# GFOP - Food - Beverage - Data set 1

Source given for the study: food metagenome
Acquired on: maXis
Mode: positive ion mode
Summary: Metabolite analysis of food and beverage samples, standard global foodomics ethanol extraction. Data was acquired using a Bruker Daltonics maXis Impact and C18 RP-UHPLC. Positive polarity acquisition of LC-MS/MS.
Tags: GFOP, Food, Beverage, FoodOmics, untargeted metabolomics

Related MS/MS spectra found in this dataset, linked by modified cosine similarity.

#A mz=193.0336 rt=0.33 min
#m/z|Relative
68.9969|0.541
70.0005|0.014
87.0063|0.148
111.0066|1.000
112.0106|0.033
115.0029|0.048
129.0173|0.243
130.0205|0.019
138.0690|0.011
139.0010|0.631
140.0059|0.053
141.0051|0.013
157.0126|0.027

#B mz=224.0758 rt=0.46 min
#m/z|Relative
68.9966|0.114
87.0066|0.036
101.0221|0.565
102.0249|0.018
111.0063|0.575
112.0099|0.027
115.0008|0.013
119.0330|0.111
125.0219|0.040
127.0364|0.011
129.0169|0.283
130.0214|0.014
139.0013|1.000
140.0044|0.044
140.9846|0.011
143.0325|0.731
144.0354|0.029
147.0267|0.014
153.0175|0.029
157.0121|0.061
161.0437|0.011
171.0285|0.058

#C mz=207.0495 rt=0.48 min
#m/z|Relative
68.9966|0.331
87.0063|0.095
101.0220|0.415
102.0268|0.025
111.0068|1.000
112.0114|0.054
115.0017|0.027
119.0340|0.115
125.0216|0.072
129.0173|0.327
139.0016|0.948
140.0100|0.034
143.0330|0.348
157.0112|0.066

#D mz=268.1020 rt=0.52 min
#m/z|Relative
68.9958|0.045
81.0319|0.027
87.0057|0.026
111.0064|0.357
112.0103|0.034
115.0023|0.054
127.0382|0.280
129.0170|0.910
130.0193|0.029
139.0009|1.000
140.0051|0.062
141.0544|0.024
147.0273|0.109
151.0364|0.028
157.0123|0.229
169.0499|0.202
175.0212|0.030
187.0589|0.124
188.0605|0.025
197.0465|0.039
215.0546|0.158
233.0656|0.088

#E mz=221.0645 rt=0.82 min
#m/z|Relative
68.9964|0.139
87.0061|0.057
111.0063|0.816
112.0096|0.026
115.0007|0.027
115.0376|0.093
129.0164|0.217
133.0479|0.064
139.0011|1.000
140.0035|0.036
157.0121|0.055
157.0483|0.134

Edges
C vs A: delta m/z 14.0159, +CH2
E vs A: delta m/z 28.0309, +C2H4
D vs A: delta m/z 75.0684, +C3H9NO
B vs C: delta m/z 17.0263, +H3N

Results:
A: Putatively Citric acid (C6H8O7, [M+H]+): O=C(O)CC(O)(CC(=O)O)C(=O)O. (Organic acids and derivatives / Carboxylic acids and derivatives)
C: C7H11O7+; most likely C7H10O7 as [M+H]+. No structure assigned. Class: Carboxylic acids and derivatives.
E: C8H13O7+; most likely C8H12O7 as [M+H]+. No structure assigned. Class: Carboxylic acids and derivatives. (p = 1.00)
D: C9H18NO8+; most likely C9H14O8 as [M+NH4]+. No structure assigned. Class: Carboxylic acids and derivatives.
B: C7H14NO7+; most likely C7H10O7 as [M+NH4]+. No structure assigned. Class: Carboxylic acids and derivatives. (p = 1.00)
